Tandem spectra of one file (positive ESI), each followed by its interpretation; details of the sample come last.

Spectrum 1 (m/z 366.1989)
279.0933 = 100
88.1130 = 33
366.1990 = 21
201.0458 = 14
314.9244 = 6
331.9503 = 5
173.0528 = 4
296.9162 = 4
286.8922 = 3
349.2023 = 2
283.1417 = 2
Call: No annotation. RT = 12.6 min

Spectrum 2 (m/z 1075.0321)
1075.0304 = 100 = precursor
775.7493 = 24 = C51H99O4+
801.7651 = 24
577.5162 = 18
773.7347 = 5
605.5481 = 4 = C39H73O4+
549.4858 = 2
829.7972 = 1
803.7830 = 1
689.6418 = 1 = C45H85O4+
1057.9985 = 1
1027.8370 = 1
Call: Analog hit: TG 60:1 | [M+NH4]+ | delta +84.0939 | +C6H12. Formula C69H132O6, [M+NH4]+. The formula is firmer than the structure. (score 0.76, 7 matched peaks). RT = 12.9 min

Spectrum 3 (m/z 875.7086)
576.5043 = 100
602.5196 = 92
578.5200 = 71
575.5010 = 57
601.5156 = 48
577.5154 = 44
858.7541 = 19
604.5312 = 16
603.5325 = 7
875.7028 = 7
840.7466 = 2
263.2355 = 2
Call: Unknown. RT = 13.0 min

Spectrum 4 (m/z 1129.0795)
1129.0785 = 100 = precursor
829.7974 = 34 = C55H105O4+
603.5309 = 16
831.8162 = 7 = C55H107O4+
855.8116 = 7 = C57H107O4+
575.5007 = 6
827.7793 = 2 = C55H103O4+
857.8402 = 1
882.7579 = 1
577.5125 = 1
855.7352 = 1
Call: Best ion formula, uncertain: C73H142NO6+. RT = 13.6 min

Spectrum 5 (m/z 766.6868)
766.6841 = 100 = precursor
493.4153 = 31 = C30H55NO4+•
549.4847 = 20 = C35H65O4+
521.4563 = 19 = C33H61O4+
577.5174 = 17 = C37H69O4+ loss of C10H23NO2
495.4391 = 10 = C31H59O4+
467.3657 = 9
467.4145 = 8
523.4693 = 7 = C33H63O4+
467.3994 = 4
749.4926 = 2
605.5410 = 2
625.5143 = 1
466.3942 = 1
749.6201 = 1
581.5387 = 1
102.1286 = 1 = C6H16N+
548.4609 = 1
579.5294 = 1
551.5131 = 1
581.5125 = 1
581.5623 = 1
183.1756 = 1
265.2544 = 1
465.3798 = 1
Call: The ion is best explained as C47H92NO6+. RT = 14.8 min

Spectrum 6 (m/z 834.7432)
834.7488 = 100 = precursor
561.4857 = 21 = C36H65O4+
575.4987 = 20
537.4839 = 14 = C34H65O4+
535.4719 = 13 = C34H63O4+
577.5120 = 10
563.5063 = 10 = C36H67O4+
549.4857 = 8 = C35H65O4+
589.5158 = 4 = C38H69O4+
547.4698 = 3 = C35H63O4+
576.5045 = 2
747.4948 = 2
603.5395 = 2 = C39H71O4+
817.7244 = 1 = C52H97O6+ loss of NH3
774.4151 = 1
589.5460 = 1
563.5524 = 1
551.5078 = 1 = C35H67O4+
533.4362 = 1
521.4666 = 1
591.5383 = 1
562.4745 = 1
817.5793 = 1
536.4887 = 1
534.4382 = 1
578.5131 = 1
265.2589 = 1
562.5173 = 1
Call: Ion C52H100NO6+, likely [M+NH4]+ of C52H96O6; structure open. Class: Glycerolipids. RT = 14.8 min

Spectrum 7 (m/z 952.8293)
952.8242 = 100 = precursor
653.5465 = 12 = C43H73O4+
935.7974 = 8
603.5322 = 8 = C39H71O4+
845.5434 = 5
655.5514 = 3
867.7398 = 3 = C56H99O6+ loss of C5H11N
605.5464 = 2 = C39H73O4+
651.5333 = 2 = C43H71O4+
875.5757 = 1
601.5261 = 1
315.2705 = 1 = C22H35O+
621.2799 = 1
604.5351 = 1
602.5125 = 1 = C38H68NO4+
863.5754 = 1
845.4970 = 1
Call: The ion is best explained as C61H110NO6+. RT = 16.5 min

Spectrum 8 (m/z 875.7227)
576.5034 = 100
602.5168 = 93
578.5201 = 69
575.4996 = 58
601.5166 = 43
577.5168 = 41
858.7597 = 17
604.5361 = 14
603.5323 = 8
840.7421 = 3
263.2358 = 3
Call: No annotation. RT = 17.0 min

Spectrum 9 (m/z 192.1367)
192.1381 = 100 = precursor
119.0490 = 29 = C8H7O+ loss of C4H11N
175.0941 = 23
105.0688 = 23 = C8H9+ loss of C4H9NO
105.0746 = 15
133.0659 = 11 = C9H9O+ loss of C3H9N
143.0762 = 10
91.0520 = 3
77.0395 = 3 = C6H5+ loss of C6H13NO
Call: Ion formula C12H18NO+; adduct and structure open. RT = 18.1 min

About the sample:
Species: Homo sapiens
Method: positive ion mode
Treatment: vehicle control (untreated)
Material: white adipose tissue
Study: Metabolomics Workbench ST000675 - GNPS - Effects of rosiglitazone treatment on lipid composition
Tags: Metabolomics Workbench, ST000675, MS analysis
